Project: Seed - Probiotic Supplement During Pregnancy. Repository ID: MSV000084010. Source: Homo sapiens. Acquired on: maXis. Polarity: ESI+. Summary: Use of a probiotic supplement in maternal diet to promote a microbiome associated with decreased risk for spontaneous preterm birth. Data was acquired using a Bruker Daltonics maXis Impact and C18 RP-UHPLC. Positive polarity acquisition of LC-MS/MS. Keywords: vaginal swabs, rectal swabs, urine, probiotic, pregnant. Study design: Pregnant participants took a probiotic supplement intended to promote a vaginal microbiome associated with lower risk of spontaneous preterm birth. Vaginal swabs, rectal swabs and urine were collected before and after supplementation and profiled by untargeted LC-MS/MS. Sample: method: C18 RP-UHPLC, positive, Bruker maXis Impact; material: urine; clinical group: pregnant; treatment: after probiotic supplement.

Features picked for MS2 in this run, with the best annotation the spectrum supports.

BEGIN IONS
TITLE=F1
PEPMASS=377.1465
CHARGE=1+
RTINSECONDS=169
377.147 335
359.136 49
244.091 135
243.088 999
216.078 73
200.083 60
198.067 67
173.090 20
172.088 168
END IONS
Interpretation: Level 2: Riboflavin | C17H20N4O6 | [M+H]+ | Cc1cc2nc3c(=O)[nH]c(=O)nc-3n(CC(O)C(O)C(O)CO)c2cc1C. Class: Organoheterocyclic compounds / Pteridines and derivatives.
Fragment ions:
- 377.147 = C17H21N4O6+ (precursor)
- 359.136 = C17H19N4O5+ (H2O lost)
- 243.088 = C12H11N4O2+
- 200.083 = C11H10N3O+
- 198.067 = C11H8N3O+
- 172.088 = C10H10N3+

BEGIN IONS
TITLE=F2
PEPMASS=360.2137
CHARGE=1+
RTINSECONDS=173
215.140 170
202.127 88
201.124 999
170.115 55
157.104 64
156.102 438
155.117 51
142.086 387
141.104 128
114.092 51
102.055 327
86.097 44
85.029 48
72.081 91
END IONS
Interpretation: C16H30N3O6+; most likely C16H29N3O6 as [M+H]+. No structure assigned.
Fragment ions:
- 215.140 = C10H19N2O3+
- 201.124 = C9H17N2O3+
- 156.102 = C8H14NO2+
- 142.086 = C7H12NO2+
- 114.092 = C6H12NO+
- 102.055 = C4H8NO2+
- 86.097 = C5H12N+
- 85.029 = C4H5O2+
- 72.081 = C4H10N+

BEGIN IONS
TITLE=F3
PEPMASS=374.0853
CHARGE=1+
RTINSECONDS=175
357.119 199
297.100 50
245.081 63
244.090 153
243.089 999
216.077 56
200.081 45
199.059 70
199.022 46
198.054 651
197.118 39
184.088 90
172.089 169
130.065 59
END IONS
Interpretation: C16H17NNaO8+; most likely C16H17NO8 as [M+Na]+. No structure assigned. Another ion of the same compound would help confirm this.
Fragment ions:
- 245.081 = C14H13O4+
- 243.089 = C14H13NO3+•
- 199.022 = C6H8NaO6+
- 198.054 = C10H9NNaO2+
- 172.089 = C12H12O+•
- 130.065 = C9H8N+

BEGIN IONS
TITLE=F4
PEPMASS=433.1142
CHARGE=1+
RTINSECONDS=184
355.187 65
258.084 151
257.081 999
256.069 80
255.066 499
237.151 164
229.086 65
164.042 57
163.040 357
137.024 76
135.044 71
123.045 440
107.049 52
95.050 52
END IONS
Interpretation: Ion formula C21H21O10+; adduct and structure open.
Fragment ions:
- 257.081 = C15H13O4+
- 255.066 = C15H11O4+
- 229.086 = C14H13O3+
- 163.040 = C9H7O3+
- 137.024 = C7H5O3+
- 135.044 = C8H7O2+
- 123.045 = C7H7O2+
- 107.049 = C7H7O+

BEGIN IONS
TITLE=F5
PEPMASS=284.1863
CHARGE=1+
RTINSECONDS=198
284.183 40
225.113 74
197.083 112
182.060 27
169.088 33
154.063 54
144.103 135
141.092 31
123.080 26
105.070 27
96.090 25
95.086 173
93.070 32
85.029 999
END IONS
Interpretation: acylcarnitine; CAR 8:2; C15H25NO4; [M+H]+. The chain is known only by its carbons and double bonds.
Fragment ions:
- 225.113 = C12H17O4+ (C3H9N lost)
- 144.103 = C7H14NO2+
- 95.086 = C7H11+
- 85.029 = C4H5O2+

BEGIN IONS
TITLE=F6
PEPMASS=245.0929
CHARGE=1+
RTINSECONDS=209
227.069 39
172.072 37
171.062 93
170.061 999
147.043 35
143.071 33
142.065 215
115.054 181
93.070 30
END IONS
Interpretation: C13H13N2O3+; most likely C13H12N2O3 as [M+H]+. No structure assigned.
Fragment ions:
- 170.061 = C11H8NO+ (C2H5NO2 lost)
- 142.065 = C10H8N+
- 115.054 = C9H7+
Candidates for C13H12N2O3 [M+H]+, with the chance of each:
- Indolyl-3-acryloylglycine, O=C(O)CNC(=O)C=Cc1c[nH]c2ccccc12 0.30
- 2-[3-(1H-indol-2-yl)prop-2-enoylamino]acetic acid, O=C(O)CNC(=O)C=Cc1cc2ccccc2[nH]1 0.18
- not listed 0.52

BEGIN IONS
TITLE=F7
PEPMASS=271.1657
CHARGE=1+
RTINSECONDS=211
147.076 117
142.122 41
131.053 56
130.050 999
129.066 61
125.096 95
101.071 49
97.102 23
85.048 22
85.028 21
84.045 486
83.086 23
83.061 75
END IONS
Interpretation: C13H23N2O4+; most likely C13H22N2O4 as [M+H]+. No structure assigned. Likely class: Carboxylic acids and derivatives.
Fragment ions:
- 147.076 = C5H11N2O3+
- 142.122 = C8H16NO+
- 130.050 = C5H8NO3+
- 129.066 = C5H9N2O2+
- 125.096 = C8H13O+
- 101.071 = C4H9N2O+
- 84.045 = C4H6NO+
- 83.061 = C4H7N2+

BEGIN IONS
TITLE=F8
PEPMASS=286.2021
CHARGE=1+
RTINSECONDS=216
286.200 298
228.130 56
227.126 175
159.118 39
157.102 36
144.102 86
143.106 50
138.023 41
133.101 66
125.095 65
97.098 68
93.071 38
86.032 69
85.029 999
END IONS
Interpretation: Ion formula C15H28NO4+; adduct and structure open.
Fragment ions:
- 286.200 = C15H28NO4+ (precursor)
- 144.102 = C7H14NO2+
- 143.106 = C8H15O2+
- 133.101 = C10H13+
- 85.029 = C4H5O2+

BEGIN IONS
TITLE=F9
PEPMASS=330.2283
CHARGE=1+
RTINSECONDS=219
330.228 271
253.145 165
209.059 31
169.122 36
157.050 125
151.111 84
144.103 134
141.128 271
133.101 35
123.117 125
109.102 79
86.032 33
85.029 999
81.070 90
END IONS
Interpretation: Fragments are those of a acylcarnitine. Mass fits CAR 10:1;O, C17H31NO5, as [M+H]+.
Fragment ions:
- 330.228 = C17H32NO5+ (precursor)
- 157.050 = C7H9O4+
- 151.111 = C10H15O+
- 144.103 = C7H14NO2+
- 141.128 = C9H17O+
- 123.117 = C9H15+
- 109.102 = C8H13+
- 85.029 = C4H5O2+
- 81.070 = C6H9+

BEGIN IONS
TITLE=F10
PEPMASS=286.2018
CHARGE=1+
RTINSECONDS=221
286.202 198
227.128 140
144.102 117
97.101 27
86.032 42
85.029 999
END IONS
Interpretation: Ion formula C15H28NO4+; adduct and structure open. Likely class: Fatty Acyls.
Fragment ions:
- 286.202 = C15H28NO4+ (precursor)
- 227.128 = C12H19O4+ (C3H9N lost)
- 144.102 = C7H14NO2+
- 85.029 = C4H5O2+

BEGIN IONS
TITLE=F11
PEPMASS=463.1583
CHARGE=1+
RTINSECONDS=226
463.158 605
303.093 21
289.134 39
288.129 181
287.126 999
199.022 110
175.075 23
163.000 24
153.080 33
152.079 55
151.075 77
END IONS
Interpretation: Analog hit: 6-(3-benzoyloxy-2-hydroxypropoxy)-3,4,5-trihydroxyoxane-2-carboxylic acid | O=C(OCC(O)COC1OC(C(=O)O)C(O)C(O)C1O)c1ccccc1 | [M+Na]+ | delta +68.0626 | +C5H8. That gives C21H28O10 ([M+Na]+). The link is tentative.
Fragment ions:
- 463.158 = C21H28NaO10+ (precursor)
- 287.126 = C15H20NaO4+
- 199.022 = C6H8NaO6+
- 163.000 = C6H4NaO4+

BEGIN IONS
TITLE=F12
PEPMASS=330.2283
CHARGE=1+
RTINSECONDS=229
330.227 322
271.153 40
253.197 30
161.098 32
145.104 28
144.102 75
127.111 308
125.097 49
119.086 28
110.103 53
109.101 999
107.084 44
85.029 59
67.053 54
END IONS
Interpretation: Ion formula C17H32NO5+; adduct and structure open.
Fragment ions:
- 330.227 = C17H32NO5+ (precursor)
- 144.102 = C7H14NO2+
- 127.111 = C8H15O+
- 125.097 = C8H13O+
- 109.101 = C8H13+
- 85.029 = C4H5O2+
- 67.053 = C5H7+

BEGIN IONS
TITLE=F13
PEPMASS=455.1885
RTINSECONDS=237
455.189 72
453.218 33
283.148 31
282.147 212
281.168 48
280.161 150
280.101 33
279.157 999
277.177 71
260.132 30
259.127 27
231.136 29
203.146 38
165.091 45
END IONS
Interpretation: Unknown.

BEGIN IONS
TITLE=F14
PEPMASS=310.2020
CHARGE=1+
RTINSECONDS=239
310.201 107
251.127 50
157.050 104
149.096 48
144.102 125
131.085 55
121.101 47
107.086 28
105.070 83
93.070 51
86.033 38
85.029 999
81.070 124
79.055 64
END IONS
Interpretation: Fragments are those of a acylcarnitine. Mass fits CAR 10:3, C17H27NO4, as [M+H]+.
Fragment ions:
- 310.201 = C17H28NO4+ (precursor)
- 157.050 = C7H9O4+
- 149.096 = C10H13O+
- 144.102 = C7H14NO2+
- 131.085 = C10H11+
- 121.101 = C9H13+
- 105.070 = C8H9+
- 93.070 = C7H9+
- 85.029 = C4H5O2+
- 81.070 = C6H9+
- 79.055 = C6H7+

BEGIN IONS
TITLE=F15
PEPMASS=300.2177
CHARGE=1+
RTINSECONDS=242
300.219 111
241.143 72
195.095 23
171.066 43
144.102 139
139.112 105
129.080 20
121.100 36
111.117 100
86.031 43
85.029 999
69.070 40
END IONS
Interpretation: Lipid: CAR 9:1 (C16H29NO4, [M+H]+).
Fragment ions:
- 300.219 = C16H30NO4+ (precursor)
- 241.143 = C13H21O4+ (C3H9N lost)
- 171.066 = C8H11O4+
- 144.102 = C7H14NO2+
- 139.112 = C9H15O+
- 111.117 = C8H15+
- 85.029 = C4H5O2+
- 69.070 = C5H9+

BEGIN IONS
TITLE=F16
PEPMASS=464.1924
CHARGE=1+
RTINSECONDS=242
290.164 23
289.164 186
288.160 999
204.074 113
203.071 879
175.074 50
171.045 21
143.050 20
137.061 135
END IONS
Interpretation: C23H30NO9+; most likely C23H29NO9 as [M+H]+. No structure assigned. Likely class: Organooxygen compounds.
Fragment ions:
- 288.160 = C17H22NO3+
- 203.071 = C12H11O3+
Candidates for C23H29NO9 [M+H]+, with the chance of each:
- COc1cc(C=CC=CC(=O)N2CCCCC2)ccc1OC1OC(C(=O)O)C(O)C(O)C1O (in silico) 0.21
- COc1ccc(C=CC=CC(=O)N2CCCCC2)cc1OC1OC(C(=O)O)C(O)C(O)C1O (in silico) 0.03
- not listed 0.76

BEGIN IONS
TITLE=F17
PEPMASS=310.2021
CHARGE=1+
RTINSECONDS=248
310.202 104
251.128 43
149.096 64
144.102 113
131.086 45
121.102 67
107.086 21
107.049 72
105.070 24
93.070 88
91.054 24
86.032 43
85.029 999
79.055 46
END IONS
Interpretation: Lipid: CAR 10:3 (C17H27NO4, [M+H]+).
Fragment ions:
- 310.202 = C17H28NO4+ (precursor)
- 251.128 = C14H19O4+ (C3H9N lost)
- 149.096 = C10H13O+
- 144.102 = C7H14NO2+
- 131.086 = C10H11+
- 121.102 = C9H13+
- 107.049 = C7H7O+
- 93.070 = C7H9+
- 85.029 = C4H5O2+
- 79.055 = C6H7+

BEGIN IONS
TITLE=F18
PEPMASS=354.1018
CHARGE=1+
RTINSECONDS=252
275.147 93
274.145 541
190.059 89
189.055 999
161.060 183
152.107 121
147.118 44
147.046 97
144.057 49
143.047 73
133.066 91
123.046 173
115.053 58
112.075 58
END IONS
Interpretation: C16H20NO6S+; most likely C16H19NO6S as [M+H]+. No structure assigned.
Fragment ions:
- 274.145 = C16H20NO3+ (SO3 lost)
- 189.055 = C11H9O3+
- 161.060 = C10H9O2+
- 152.107 = C9H14NO+
- 112.075 = C6H10NO+
Candidates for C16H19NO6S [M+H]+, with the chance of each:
- O=C(C=CC=Cc1ccc(O)c(OS(=O)(=O)O)c1)N1CCCCC1 (in silico) 0.08
- O=C(C=CC=Cc1ccc(OS(=O)(=O)O)c(O)c1)N1CCCCC1 (in silico) 0.07
- not listed 0.85

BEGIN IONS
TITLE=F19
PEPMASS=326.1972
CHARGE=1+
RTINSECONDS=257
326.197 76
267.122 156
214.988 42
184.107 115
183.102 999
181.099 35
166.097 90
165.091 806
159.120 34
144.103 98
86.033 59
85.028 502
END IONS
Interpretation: Fragments are those of a acylcarnitine. Mass fits CAR 10:3;O, C17H27NO5, as [M+H]+. The places of the oxygens and of any double bond are not determined.
Fragment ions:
- 326.197 = C17H28NO5+ (precursor)
- 183.102 = C10H15O3+
- 165.091 = C10H13O2+
- 144.103 = C7H14NO2+
- 85.028 = C4H5O2+

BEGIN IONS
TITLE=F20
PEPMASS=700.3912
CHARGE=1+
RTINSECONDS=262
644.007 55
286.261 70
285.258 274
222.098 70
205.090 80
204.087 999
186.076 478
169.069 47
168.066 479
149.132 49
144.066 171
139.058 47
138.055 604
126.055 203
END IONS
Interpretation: C35H58NO13+; most likely C35H57NO13 as [M+H]+. No structure assigned. Likely class: Steroids and steroid derivatives.
Fragment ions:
- 285.258 = C21H33+
- 222.098 = C8H16NO6+
- 204.087 = C8H14NO5+
- 186.076 = C8H12NO4+
- 168.066 = C8H10NO3+
- 149.132 = C11H17+
- 144.066 = C6H10NO3+
- 138.055 = C7H8NO2+
- 126.055 = C6H8NO2+

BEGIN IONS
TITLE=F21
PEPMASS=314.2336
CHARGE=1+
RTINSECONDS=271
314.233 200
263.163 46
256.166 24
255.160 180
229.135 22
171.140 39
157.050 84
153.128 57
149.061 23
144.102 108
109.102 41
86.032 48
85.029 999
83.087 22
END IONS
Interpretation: [M+H]+ of CAR 10:1, C17H31NO4 (rule-based lipid annotation).
Fragment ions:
- 314.233 = C17H32NO4+ (precursor)
- 255.160 = C14H23O4+ (C3H9N lost)
- 157.050 = C7H9O4+
- 153.128 = C10H17O+
- 144.102 = C7H14NO2+
- 85.029 = C4H5O2+

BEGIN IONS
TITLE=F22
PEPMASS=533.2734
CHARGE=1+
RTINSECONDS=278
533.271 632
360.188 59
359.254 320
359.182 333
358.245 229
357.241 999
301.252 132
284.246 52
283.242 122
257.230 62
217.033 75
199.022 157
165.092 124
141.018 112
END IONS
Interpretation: C27H42NaO9+; most likely C27H42O9 as [M+Na]+. No structure assigned.
Fragment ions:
- 533.271 = C27H42NaO9+ (precursor)
- 357.241 = C21H34NaO3+
- 301.252 = C21H33O+
- 283.242 = C21H31+
- 199.022 = C6H8NaO6+
- 165.092 = C10H13O2+
- 141.018 = C6H5O4+
Candidates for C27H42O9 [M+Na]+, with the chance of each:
- 17alpha-hydroxypregnanolone glucuronide, CC(=O)C1(O)CCC2C3CCC4CC(OC5OC(C(=O)O)C(O)C(O)C5O)CCC4(C)C3CCC21C 0.18
- CC12CCC(O)CC1CCC1C2CCC2(C)C(C(=O)COC3OC(C(=O)O)C(O)C(O)C3O)CCC12 0.06
- CC12CCC(OC3OC(C(=O)O)C(O)C(O)C3O)CC1CCC1C2CCC2(C)C(C(=O)CO)CCC12 0.04
- not listed 0.72

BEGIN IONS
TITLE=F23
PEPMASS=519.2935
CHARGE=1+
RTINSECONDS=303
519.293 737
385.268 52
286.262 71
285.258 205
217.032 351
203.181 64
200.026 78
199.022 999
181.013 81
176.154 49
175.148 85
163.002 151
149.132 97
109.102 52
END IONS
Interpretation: Ion formula C27H44NaO8+; adduct and structure open. Likely class: Steroids and steroid derivatives.
Fragment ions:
- 519.293 = C27H44NaO8+ (precursor)
- 285.258 = C21H33+
- 217.032 = C6H10NaO7+
- 199.022 = C6H8NaO6+
- 181.013 = C8H5O5+
- 175.148 = C13H19+
- 149.132 = C11H17+
- 109.102 = C8H13+

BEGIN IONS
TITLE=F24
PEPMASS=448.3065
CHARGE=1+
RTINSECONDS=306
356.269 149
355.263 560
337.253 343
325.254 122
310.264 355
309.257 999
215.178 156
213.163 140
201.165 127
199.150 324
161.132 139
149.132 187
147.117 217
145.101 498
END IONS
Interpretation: Ion formula C26H42NO5+; adduct and structure open. Likely class: Steroids and steroid derivatives.
Fragment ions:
- 355.263 = C24H35O2+ (C2H7NO3 lost)
- 337.253 = C24H33O+
- 325.254 = C23H33O+
- 309.257 = C23H33+
- 201.165 = C15H21+
- 161.132 = C12H17+
- 149.132 = C11H17+
- 147.117 = C11H15+
- 145.101 = C11H13+

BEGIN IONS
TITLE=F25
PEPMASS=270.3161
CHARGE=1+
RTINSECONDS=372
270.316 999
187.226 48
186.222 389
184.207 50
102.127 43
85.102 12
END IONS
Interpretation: Ion formula C18H40N+; adduct and structure open. Likely class: Organonitrogen compounds.
Fragment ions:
- 270.316 = C18H40N+ (precursor)
- 186.222 = C12H28N+ (C6H12 lost)
- 184.207 = C12H26N+ (C6H14 lost)
- 102.127 = C6H16N+
